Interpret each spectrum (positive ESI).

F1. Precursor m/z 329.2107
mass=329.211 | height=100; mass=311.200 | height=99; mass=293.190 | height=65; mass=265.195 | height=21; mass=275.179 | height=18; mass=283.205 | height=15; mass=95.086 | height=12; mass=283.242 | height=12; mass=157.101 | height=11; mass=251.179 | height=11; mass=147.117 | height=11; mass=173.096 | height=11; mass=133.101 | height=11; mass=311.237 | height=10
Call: Level 3: related to the [M+H-H2O]+ ion of 5,9-dimethyltetracyclo[11.2.1.0,.0,]hexadecane-5,14-dicarboxylic acid, CC1(C(=O)O)CCCC2(C)C3CCC4CC3(CCC12)CC4C(=O)O, with +C (+12.0000 Da). Ion formula C21H29O3+. Treat the relationship as a lead only. RT 12.9 min.
Annotated peaks: 95.086: C7H11+ | 133.101: C10H13+ | 147.117: C11H15+ | 157.101: C12H13+ | 251.179: C19H23+ | 265.195: C20H25+ | 275.179: C21H23+ | 283.205: C20H27O+ | 293.190: C21H25O+ | 311.200: C21H27O2+ | 329.211: C21H29O3+ (precursor)

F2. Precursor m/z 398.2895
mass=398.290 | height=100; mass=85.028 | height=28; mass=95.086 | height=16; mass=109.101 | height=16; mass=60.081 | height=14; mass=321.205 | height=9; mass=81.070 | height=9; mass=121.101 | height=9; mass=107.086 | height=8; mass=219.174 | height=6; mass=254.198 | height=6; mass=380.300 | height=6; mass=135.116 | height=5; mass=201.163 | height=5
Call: Fragments are those of a acylcarnitine. Mass fits CAR 15:2;O, C22H39NO5, as [M+H]+. RT 12.9 min.
Annotated peaks: 60.081: C3H10N+ | 81.070: C6H9+ | 85.028: C4H5O2+ | 95.086: C7H11+ | 107.086: C8H11+ | 109.101: C8H13+ | 121.101: C9H13+ | 135.116: C10H15+ | 201.163: C15H21+ | 219.174: C15H23O+ | 398.290: C22H40NO5+ (precursor)

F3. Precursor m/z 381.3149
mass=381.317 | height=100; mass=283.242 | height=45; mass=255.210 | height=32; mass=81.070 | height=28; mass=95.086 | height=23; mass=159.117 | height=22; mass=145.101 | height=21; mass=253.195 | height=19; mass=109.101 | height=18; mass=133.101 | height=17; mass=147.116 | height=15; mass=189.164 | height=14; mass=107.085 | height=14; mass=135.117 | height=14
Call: The ion is C27H41O+. Class: Steroids and steroid derivatives. RT 12.9 min.
Annotated peaks: 81.070: C6H9+ | 95.086: C7H11+ | 107.085: C8H11+ | 109.101: C8H13+ | 133.101: C10H13+ | 135.117: C10H15+ | 145.101: C11H13+ | 147.116: C11H15+ | 159.117: C12H15+ | 189.164: C14H21+ | 253.195: C19H25+ | 255.210: C19H27+ | 283.242: C21H31+ | 381.317: C27H41O+ (precursor)

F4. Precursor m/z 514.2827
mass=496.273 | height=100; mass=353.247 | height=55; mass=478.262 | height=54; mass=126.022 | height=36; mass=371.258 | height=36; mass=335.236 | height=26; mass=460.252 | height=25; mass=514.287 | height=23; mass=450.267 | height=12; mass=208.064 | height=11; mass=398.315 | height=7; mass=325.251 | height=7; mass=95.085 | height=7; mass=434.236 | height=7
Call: Likely formula C26H43NO7S ([M+H]+, ion C26H44NO7S+). Class: Steroids and steroid derivatives. RT 12.9 min.
Candidates for C26H43NO7S [M+H]+, with the chance of each: 7-oxo-taurodeoxycholate, CC(CCC(=O)NCCS(=O)(=O)O)C1CCC2C3C(=O)CC4CC(O)CCC4(C)C3CC(O)C12C, p=18% | CC(CCC(=O)NCCS(=O)(=O)O)C1CCC2C3C(=O)C(O)C4CC(O)CCC4(C)C3CCC12C (in silico), p=6% | not listed, p=76%
Annotated peaks: 95.085: C7H11+ | 126.022: C2H8NO3S+ | 208.064: C7H14NO4S+ | 335.236: C24H31O+ | 353.247: C24H33O2+ | 371.258: C24H35O3+ | 434.236: C24H36NO4S+ | 450.267: C25H40NO4S+ | 460.252: C26H38NO4S+ | 478.262: C26H40NO5S+ | 496.273: C26H42NO6S+ | 514.287: C26H44NO7S+ (precursor)

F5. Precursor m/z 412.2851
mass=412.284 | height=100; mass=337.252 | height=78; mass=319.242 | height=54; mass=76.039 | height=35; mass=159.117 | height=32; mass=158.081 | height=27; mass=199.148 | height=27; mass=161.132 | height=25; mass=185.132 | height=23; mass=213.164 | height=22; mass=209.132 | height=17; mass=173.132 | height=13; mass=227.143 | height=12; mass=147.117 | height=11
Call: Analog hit: Glycoursodeoxycholic acid | CC(CCC(=O)NCC(=O)O)C1CCC2C3C(O)CC4CC(O)CCC4(C)C3CCC12C | [M+H-2H2O]+ | delta -2.0157 | -H2. Ion formula C26H38NO3+. The scaffold is a hypothesis. RT 12.9 min.
Annotated peaks: 76.039: C2H6NO2+ | 147.117: C11H15+ | 158.081: C7H12NO3+ | 159.117: C12H15+ | 161.132: C12H17+ | 173.132: C13H17+ | 185.132: C14H17+ | 199.148: C15H19+ | 209.132: C16H17+ | 213.164: C16H21+ | 227.143: C16H19O+ | 319.242: C24H31+ | 337.252: C24H33O+ | 412.284: C26H38NO3+ (precursor)

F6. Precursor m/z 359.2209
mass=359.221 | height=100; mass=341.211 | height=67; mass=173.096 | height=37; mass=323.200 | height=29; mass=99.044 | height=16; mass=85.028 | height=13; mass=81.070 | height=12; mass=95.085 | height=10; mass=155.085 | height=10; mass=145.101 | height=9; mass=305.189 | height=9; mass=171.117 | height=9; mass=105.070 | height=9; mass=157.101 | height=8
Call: The ion is C22H31O4+. RT 12.9 min.
Annotated peaks: 81.070: C6H9+ | 85.028: C4H5O2+ | 95.085: C7H11+ | 99.044: C5H7O2+ | 105.070: C8H9+ | 145.101: C11H13+ | 155.085: C12H11+ | 157.101: C12H13+ | 171.117: C13H15+ | 173.096: C12H13O+ | 305.189: C22H25O+ | 323.200: C22H27O2+ | 341.211: C22H29O3+ | 359.221: C22H31O4+ (precursor)

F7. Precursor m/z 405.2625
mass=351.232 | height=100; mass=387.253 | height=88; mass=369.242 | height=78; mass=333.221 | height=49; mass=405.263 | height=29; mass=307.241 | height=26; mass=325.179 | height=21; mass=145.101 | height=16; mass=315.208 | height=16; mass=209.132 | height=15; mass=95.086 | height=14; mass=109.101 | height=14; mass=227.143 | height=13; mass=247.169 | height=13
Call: Likely formula C24H36O5 ([M+H]+, ion C24H37O5+). Class: Steroids and steroid derivatives. RT 12.9 min.
Candidates for C24H36O5 [M+H]+, with the chance of each: 12alpha-hydroxy-3,7-diketocholanic acid, CC(CCC(=O)O)C1CCC2C3C(=O)CC4CC(=O)CCC4(C)C3CC(O)C12C, p=15% | 3alpha,12alpha-Dihydroxy-6-oxo-5beta-chol-7-en-24-oic Acid, CC(CCC(=O)O)C1CCC2C3=CC(=O)C4CC(O)CCC4(C)C3CC(O)C21C, p=9% | 6,7-diketolithocholic acid, CC(CCC(=O)O)C1CCC2C3C(=O)C(=O)C4CC(O)CCC4(C)C3CCC12C, p=4% | 3alpha-Hydroxy-1,7-dioxo-5beta-cholan-24-oic Acid, CC(CCC(=O)O)C1CCC2C3C(=O)CC4CC(O)CC(=O)C4(C)C3CCC12C, p=4% | 2beta,3beta-Dihydroxy-6-oxo-5alpha-chol-7-en-24-oic acid, CC(CCC(=O)O)C1CCC2C3=CC(=O)C4CC(O)C(O)CC4(C)C3CCC21C, p=3% | not listed, p=65%
Annotated peaks: 95.086: C7H11+ | 109.101: C8H13+ | 145.101: C11H13+ | 209.132: C16H17+ | 227.143: C16H19O+ | 247.169: C16H23O2+ | 307.241: C23H31+ | 325.179: C21H25O3+ | 333.221: C24H29O+ | 351.232: C24H31O2+ | 369.242: C24H33O3+ | 387.253: C24H35O4+ | 405.263: C24H37O5+ (precursor)

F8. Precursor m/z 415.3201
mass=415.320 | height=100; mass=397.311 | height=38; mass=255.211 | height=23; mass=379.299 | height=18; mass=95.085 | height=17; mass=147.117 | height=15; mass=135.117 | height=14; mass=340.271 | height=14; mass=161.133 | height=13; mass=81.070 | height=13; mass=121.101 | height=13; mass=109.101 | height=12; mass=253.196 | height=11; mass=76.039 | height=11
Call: The ion is C27H43O3+. Class: Steroids and steroid derivatives. RT 13.0 min.
Annotated peaks: 81.070: C6H9+ | 95.085: C7H11+ | 109.101: C8H13+ | 121.101: C9H13+ | 135.117: C10H15+ | 147.117: C11H15+ | 161.133: C12H17+ | 253.196: C19H25+ | 255.211: C19H27+ | 379.299: C27H39O+ | 397.311: C27H41O2+ | 415.320: C27H43O3+ (precursor)

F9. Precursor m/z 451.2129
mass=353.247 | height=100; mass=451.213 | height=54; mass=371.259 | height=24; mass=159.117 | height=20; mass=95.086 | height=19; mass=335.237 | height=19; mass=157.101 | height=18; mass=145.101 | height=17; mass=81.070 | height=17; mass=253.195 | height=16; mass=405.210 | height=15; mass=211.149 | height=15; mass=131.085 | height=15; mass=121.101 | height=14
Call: The ion is C24H35O6S+. Possibly formed in the source. RT 13.0 min.
Annotated peaks: 81.070: C6H9+ | 95.086: C7H11+ | 121.101: C9H13+ | 131.085: C10H11+ | 145.101: C11H13+ | 157.101: C12H13+ | 159.117: C12H15+ | 211.149: C16H19+ | 253.195: C19H25+ | 353.247: C24H33O2+ | 371.259: C24H35O3+ | 405.210: C23H33O4S+ | 451.213: C24H35O6S+ (precursor)

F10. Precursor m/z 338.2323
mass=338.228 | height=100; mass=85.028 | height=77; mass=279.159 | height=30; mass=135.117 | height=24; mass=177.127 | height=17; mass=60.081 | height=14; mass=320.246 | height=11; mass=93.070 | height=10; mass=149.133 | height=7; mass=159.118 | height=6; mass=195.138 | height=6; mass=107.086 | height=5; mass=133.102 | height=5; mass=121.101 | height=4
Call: Lipid: CAR 12:3 (C19H31NO4, [M+H]+). RT 13.0 min.
Annotated peaks: 60.081: C3H10N+ | 85.028: C4H5O2+ | 93.070: C7H9+ | 107.086: C8H11+ | 121.101: C9H13+ | 133.102: C10H13+ | 135.117: C10H15+ | 149.133: C11H17+ | 159.118: C12H15+ | 177.127: C12H17O+ | 195.138: C12H19O2+ | 279.159: C16H23O4+

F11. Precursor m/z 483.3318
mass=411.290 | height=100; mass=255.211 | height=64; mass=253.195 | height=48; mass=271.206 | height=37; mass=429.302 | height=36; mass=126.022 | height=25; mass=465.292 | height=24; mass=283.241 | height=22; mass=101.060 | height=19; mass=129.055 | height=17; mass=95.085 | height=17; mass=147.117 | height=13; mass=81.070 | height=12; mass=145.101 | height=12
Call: Likely formula C27H46O7 ([M+H]+, ion C27H47O7+). Class: Steroids and steroid derivatives. RT 13.0 min.
Annotated peaks: 81.070: C6H9+ | 95.085: C7H11+ | 101.060: C5H9O2+ | 129.055: C6H9O3+ | 145.101: C11H13+ | 147.117: C11H15+ | 253.195: C19H25+ | 255.211: C19H27+ | 411.290: C27H39O3+

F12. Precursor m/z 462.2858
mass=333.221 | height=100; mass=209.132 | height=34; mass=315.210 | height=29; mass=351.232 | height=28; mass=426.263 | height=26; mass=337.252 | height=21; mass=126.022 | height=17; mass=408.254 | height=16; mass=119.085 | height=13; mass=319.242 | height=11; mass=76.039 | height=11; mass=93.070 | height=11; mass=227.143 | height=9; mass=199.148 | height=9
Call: Likely formula C26H39NO6 ([M+H]+, ion C26H40NO6+). Class: Steroids and steroid derivatives. RT 13.0 min.
Candidates for C26H39NO6 [M+H]+, with the chance of each: CC(CCC(=O)NCC(=O)O)C1CCC2C3C(O)CC4CC(=O)C=CC4(C)C3CC(O)C12C (in silico), p=10% | not listed, p=90%
Annotated peaks: 76.039: C2H6NO2+ | 93.070: C7H9+ | 119.085: C9H11+ | 199.148: C15H19+ | 209.132: C16H17+ | 227.143: C16H19O+ | 315.210: C24H27+ | 319.242: C24H31+ | 333.221: C24H29O+ | 337.252: C24H33O+ | 351.232: C24H31O2+ | 408.254: C26H34NO3+ | 426.263: C26H36NO4+

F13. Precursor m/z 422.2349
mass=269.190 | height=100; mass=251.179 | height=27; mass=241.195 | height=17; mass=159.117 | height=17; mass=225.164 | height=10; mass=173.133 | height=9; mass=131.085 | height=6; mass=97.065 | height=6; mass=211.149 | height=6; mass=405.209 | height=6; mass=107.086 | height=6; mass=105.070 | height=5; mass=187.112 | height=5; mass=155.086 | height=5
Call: The ion is C23H36NO4S+. RT 13.1 min.
Annotated peaks: 97.065: C6H9O+ | 105.070: C8H9+ | 107.086: C8H11+ | 131.085: C10H11+ | 155.086: C12H11+ | 159.117: C12H15+ | 173.133: C13H17+ | 187.112: C13H15O+ | 211.149: C16H19+ | 225.164: C17H21+ | 241.195: C18H25+ | 251.179: C19H23+ | 269.190: C19H25O+ | 405.209: C23H33O4S+

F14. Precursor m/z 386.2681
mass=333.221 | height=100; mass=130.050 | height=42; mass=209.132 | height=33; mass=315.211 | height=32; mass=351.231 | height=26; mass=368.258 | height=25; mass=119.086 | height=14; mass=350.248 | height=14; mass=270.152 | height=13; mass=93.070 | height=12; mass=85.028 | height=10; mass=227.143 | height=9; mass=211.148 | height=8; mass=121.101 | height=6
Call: The ion is C24H36NO3+. RT 13.1 min.
Annotated peaks: 85.028: C4H5O2+ | 93.070: C7H9+ | 119.086: C9H11+ | 121.101: C9H13+ | 130.050: C5H8NO3+ | 209.132: C16H17+ | 211.148: C16H19+ | 227.143: C16H19O+ | 315.211: C24H27+ | 333.221: C24H29O+ | 350.248: C24H32NO+ | 351.231: C24H31O2+ | 368.258: C24H34NO2+

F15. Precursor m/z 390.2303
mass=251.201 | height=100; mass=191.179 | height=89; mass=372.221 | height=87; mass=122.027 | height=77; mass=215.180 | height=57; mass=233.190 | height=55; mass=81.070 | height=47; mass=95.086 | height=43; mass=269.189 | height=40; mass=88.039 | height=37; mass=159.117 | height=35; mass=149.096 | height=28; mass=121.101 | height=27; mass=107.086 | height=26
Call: Likely formula C19H35NO5S ([M+H]+, ion C19H36NO5S+). RT 13.1 min.
Annotated peaks: 81.070: C6H9+ | 88.039: C3H6NO2+ | 95.086: C7H11+ | 107.086: C8H11+ | 121.101: C9H13+ | 122.027: C3H8NO2S+ | 149.096: C10H13O+ | 159.117: C12H15+ | 191.179: C14H23+ | 215.180: C16H23+ | 233.190: C16H25O+ | 251.201: C16H27O2+ | 372.221: C19H34NO4S+

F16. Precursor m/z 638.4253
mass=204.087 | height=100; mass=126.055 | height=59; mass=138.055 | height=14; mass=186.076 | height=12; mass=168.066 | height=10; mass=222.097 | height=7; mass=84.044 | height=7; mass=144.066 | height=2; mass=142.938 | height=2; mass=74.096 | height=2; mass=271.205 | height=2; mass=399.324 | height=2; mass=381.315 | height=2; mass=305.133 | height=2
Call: The ion is C35H60NO9+. RT 13.1 min.
Annotated peaks: 84.044: C4H6NO+ | 126.055: C6H8NO2+ | 138.055: C7H8NO2+ | 168.066: C8H10NO3+ | 186.076: C8H12NO4+ | 204.087: C8H14NO5+ | 222.097: C8H16NO6+

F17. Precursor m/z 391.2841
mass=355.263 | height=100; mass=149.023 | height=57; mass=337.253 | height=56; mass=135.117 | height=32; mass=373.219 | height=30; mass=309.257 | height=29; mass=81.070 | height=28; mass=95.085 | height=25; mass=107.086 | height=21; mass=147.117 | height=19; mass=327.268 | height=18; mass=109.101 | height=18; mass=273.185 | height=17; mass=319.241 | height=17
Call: The ion is C24H39O4+. Class: Steroids and steroid derivatives. RT 13.1 min.
Annotated peaks: 81.070: C6H9+ | 95.085: C7H11+ | 107.086: C8H11+ | 109.101: C8H13+ | 135.117: C10H15+ | 147.117: C11H15+ | 149.023: C8H5O3+ | 273.185: C18H25O2+ | 309.257: C23H33+ | 319.241: C24H31+ | 327.268: C23H35O+ | 337.253: C24H33O+ | 355.263: C24H35O2+

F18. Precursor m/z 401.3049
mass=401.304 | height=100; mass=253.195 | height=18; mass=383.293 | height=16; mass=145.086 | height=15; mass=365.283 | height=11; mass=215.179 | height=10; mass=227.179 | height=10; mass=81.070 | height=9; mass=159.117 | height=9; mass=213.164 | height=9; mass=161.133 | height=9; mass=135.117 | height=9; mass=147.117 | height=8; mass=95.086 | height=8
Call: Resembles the [M+H-2H2O]+ spectrum of a known compound (CC(CCC(O)CCO)C1CCC2C3C(O)CC4CC(O)CCC4(C)C3CC(O)C12C, m/z 403.3207); the precursor differs by -H2. Ion formula C26H41O3+. The scaffold is a hypothesis. RT 13.2 min.
Annotated peaks: 95.086: C7H11+ | 135.117: C10H15+ | 147.117: C11H15+ | 159.117: C12H15+ | 161.133: C12H17+ | 213.164: C16H21+ | 215.179: C16H23+ | 227.179: C17H23+ | 253.195: C19H25+ | 365.283: C26H37O+ | 383.293: C26H39O2+ | 401.304: C26H41O3+ (precursor)

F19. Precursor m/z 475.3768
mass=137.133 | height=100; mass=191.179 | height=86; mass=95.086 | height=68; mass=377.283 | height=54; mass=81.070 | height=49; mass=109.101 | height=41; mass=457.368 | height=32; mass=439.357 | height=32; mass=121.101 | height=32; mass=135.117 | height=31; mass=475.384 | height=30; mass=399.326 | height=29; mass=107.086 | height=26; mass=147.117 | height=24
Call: Tentative composition C30H51O4+. RT 13.2 min.
Annotated peaks: 81.070: C6H9+ | 95.086: C7H11+ | 107.086: C8H11+ | 109.101: C8H13+ | 121.101: C9H13+ | 135.117: C10H15+ | 137.133: C10H17+ | 147.117: C11H15+ | 191.179: C14H23+ | 377.283: C27H37O+ | 399.326: C27H43O2+ | 439.357: C30H47O2+ | 457.368: C30H49O3+ | 475.384: C30H51O4+ (precursor)

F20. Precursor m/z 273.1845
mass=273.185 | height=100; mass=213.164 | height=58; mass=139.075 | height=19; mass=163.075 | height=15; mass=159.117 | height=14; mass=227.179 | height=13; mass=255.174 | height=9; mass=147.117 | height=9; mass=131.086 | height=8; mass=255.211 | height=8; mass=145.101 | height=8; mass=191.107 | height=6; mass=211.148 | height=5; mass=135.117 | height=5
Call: The ion is C18H25O2+. Co-elutes with F17, which gives this ion as a fragment: possibly formed in the source. RT 13.2 min.
Annotated peaks: 131.086: C10H11+ | 135.117: C10H15+ | 139.075: C8H11O2+ | 145.101: C11H13+ | 147.117: C11H15+ | 159.117: C12H15+ | 163.075: C10H11O2+ | 191.107: C12H15O2+ | 211.148: C16H19+ | 213.164: C16H21+ | 227.179: C17H23+ | 255.174: C18H23O+ | 273.185: C18H25O2+ (precursor)

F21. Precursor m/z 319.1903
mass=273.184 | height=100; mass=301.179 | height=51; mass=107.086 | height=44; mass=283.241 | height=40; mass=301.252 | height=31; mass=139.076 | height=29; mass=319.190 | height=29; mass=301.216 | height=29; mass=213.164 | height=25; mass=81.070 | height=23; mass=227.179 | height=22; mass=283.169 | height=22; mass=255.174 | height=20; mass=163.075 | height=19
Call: The ion is C19H27O4+. RT 13.2 min.
Annotated peaks: 81.070: C6H9+ | 107.086: C8H11+ | 139.076: C8H11O2+ | 163.075: C10H11O2+ | 213.164: C16H21+ | 227.179: C17H23+ | 255.174: C18H23O+ | 273.184: C18H25O2+ | 283.169: C19H23O2+ | 301.179: C19H25O3+ | 319.190: C19H27O4+ (precursor)

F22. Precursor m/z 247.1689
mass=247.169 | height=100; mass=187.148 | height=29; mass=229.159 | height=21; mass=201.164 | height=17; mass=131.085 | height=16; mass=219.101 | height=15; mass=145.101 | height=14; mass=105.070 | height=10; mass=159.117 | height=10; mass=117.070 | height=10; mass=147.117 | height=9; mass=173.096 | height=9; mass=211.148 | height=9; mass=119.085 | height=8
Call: The ion is C16H23O2+. RT 13.2 min.
Annotated peaks: 105.070: C8H9+ | 117.070: C9H9+ | 119.085: C9H11+ | 131.085: C10H11+ | 145.101: C11H13+ | 147.117: C11H15+ | 159.117: C12H15+ | 173.096: C12H13O+ | 187.148: C14H19+ | 201.164: C15H21+ | 211.148: C16H19+ | 229.159: C16H21O+ | 247.169: C16H23O2+ (precursor)

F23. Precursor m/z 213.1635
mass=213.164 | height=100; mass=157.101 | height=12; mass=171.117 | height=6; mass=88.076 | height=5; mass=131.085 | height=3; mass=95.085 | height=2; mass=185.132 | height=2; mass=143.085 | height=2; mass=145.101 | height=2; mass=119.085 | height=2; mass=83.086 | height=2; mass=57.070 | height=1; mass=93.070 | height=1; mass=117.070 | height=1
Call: The ion is C16H21+. Possibly an in-source product of F20. RT 13.2 min.
Annotated peaks: 57.070: C4H9+ | 83.086: C6H11+ | 93.070: C7H9+ | 95.085: C7H11+ | 117.070: C9H9+ | 119.085: C9H11+ | 131.085: C10H11+ | 143.085: C11H11+ | 145.101: C11H13+ | 157.101: C12H13+ | 171.117: C13H15+ | 185.132: C14H17+ | 213.164: C16H21+ (precursor)

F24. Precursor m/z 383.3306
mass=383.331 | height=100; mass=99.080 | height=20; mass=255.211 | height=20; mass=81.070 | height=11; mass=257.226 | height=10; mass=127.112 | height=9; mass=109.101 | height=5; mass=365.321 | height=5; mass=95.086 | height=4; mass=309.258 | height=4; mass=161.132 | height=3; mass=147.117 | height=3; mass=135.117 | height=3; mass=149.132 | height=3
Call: The ion is C27H43O+. Class: Steroids and steroid derivatives. RT 13.2 min.
Annotated peaks: 81.070: C6H9+ | 95.086: C7H11+ | 99.080: C6H11O+ | 109.101: C8H13+ | 127.112: C8H15O+ | 135.117: C10H15+ | 147.117: C11H15+ | 149.132: C11H17+ | 161.132: C12H17+ | 255.211: C19H27+ | 257.226: C19H29+ | 309.258: C23H33+ | 365.321: C27H41+ | 383.331: C27H43O+ (precursor)

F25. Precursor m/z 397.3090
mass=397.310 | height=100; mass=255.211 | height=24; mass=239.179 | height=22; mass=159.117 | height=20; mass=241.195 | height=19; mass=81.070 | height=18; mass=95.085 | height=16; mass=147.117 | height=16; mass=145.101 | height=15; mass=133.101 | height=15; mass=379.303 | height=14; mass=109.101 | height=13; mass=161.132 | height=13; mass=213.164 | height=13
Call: The ion is C27H41O2+. Class: Steroids and steroid derivatives. RT 13.2 min.
Annotated peaks: 81.070: C6H9+ | 95.085: C7H11+ | 109.101: C8H13+ | 133.101: C10H13+ | 145.101: C11H13+ | 147.117: C11H15+ | 159.117: C12H15+ | 161.132: C12H17+ | 213.164: C16H21+ | 239.179: C18H23+ | 241.195: C18H25+ | 255.211: C19H27+ | 397.310: C27H41O2+ (precursor)

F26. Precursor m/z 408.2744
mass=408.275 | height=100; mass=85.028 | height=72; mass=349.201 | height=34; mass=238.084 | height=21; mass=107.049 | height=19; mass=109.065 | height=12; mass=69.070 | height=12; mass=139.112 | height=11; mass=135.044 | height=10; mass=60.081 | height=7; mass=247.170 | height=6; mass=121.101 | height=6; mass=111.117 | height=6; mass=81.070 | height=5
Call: Fragments are those of a acylcarnitine. Mass fits CAR 16:4;O, C23H37NO5, as [M+H]+. RT 13.3 min.
Annotated peaks: 60.081: C3H10N+ | 69.070: C5H9+ | 81.070: C6H9+ | 85.028: C4H5O2+ | 107.049: C7H7O+ | 109.065: C7H9O+ | 111.117: C8H15+ | 121.101: C9H13+ | 135.044: C8H7O2+ | 139.112: C9H15O+ | 238.084: C12H14O5+• | 247.170: C16H23O2+ | 349.201: C20H29O5+ | 408.275: C23H38NO5+ (precursor)

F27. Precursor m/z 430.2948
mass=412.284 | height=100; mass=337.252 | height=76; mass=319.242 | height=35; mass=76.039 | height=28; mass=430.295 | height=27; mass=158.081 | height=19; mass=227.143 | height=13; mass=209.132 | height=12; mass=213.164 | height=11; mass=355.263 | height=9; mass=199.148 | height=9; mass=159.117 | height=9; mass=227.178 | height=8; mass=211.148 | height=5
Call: The ion is C26H40NO4+. Class: Steroids and steroid derivatives. RT 13.3 min.
Annotated peaks: 76.039: C2H6NO2+ | 158.081: C7H12NO3+ | 159.117: C12H15+ | 199.148: C15H19+ | 209.132: C16H17+ | 211.148: C16H19+ | 213.164: C16H21+ | 227.143: C16H19O+ | 227.178: C17H23+ | 319.242: C24H31+ | 337.252: C24H33O+ | 355.263: C24H35O2+ | 412.284: C26H38NO3+ | 430.295: C26H40NO4+ (precursor)

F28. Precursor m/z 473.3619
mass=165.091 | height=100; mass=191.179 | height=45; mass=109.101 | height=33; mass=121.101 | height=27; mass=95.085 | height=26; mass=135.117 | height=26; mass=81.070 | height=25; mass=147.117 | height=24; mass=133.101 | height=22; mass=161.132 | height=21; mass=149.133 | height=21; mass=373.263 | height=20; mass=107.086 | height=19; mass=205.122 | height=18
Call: Level 3: related to the [M+H]+ ion of 22-Hydoxy-2-hopen-1-one, CC(C)(O)C1CCC2(C)C1CCC1(C)C2CCC2C3(C)C(=O)C=CC(C)(C)C3CCC21C, with +O2 (+31.9898 Da). That gives C30H48O4 ([M+H]+). Likely change: two more oxygens. The scaffold is a hypothesis. RT 13.3 min.
Annotated peaks: 81.070: C6H9+ | 95.085: C7H11+ | 107.086: C8H11+ | 109.101: C8H13+ | 121.101: C9H13+ | 133.101: C10H13+ | 135.117: C10H15+ | 147.117: C11H15+ | 149.133: C11H17+ | 161.132: C12H17+ | 165.091: C10H13O2+ | 191.179: C14H23+ | 205.122: C13H17O2+

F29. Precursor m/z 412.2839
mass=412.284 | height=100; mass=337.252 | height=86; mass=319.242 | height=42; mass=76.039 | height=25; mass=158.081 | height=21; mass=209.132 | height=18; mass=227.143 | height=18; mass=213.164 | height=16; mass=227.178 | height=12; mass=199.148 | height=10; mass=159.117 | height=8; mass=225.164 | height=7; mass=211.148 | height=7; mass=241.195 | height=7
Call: The ion is C26H38NO3+. Class: Steroids and steroid derivatives. Possibly formed in the source. Co-elutes with F27, which gives this ion as a fragment: possibly formed in the source. RT 13.3 min.
Annotated peaks: 76.039: C2H6NO2+ | 158.081: C7H12NO3+ | 159.117: C12H15+ | 199.148: C15H19+ | 209.132: C16H17+ | 211.148: C16H19+ | 213.164: C16H21+ | 225.164: C17H21+ | 227.143: C16H19O+ | 227.178: C17H23+ | 241.195: C18H25+ | 319.242: C24H31+ | 337.252: C24H33O+ | 412.284: C26H38NO3+ (precursor)

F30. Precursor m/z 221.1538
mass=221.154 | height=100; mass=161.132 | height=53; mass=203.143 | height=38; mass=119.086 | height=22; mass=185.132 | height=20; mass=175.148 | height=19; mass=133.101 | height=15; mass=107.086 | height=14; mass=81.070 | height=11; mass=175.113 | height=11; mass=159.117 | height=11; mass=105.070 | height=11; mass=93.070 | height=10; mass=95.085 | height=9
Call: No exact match. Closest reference: 2-(7-hydroxy-6-methyloctyl)-2H-furan-5-one, CC(O)C(C)CCCCCC1C=CC(=O)O1 ([M+H-H2O]+ 209.1536), shifted by +12.0000 (+C). That gives C14H21O2+. The formula is firmer than the structure. RT 13.3 min.
Annotated peaks: 81.070: C6H9+ | 93.070: C7H9+ | 95.085: C7H11+ | 105.070: C8H9+ | 107.086: C8H11+ | 119.086: C9H11+ | 133.101: C10H13+ | 159.117: C12H15+ | 161.132: C12H17+ | 175.148: C13H19+ | 185.132: C14H17+ | 203.143: C14H19O+ | 221.154: C14H21O2+ (precursor)

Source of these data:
Species: Homo sapiens
This injection: method: LC-MS/MS positive, data-dependent MS2 setting IE1; material: meconium
Dataset: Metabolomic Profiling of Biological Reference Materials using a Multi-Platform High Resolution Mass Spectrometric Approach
Keywords: Metabolomics, Biofluid
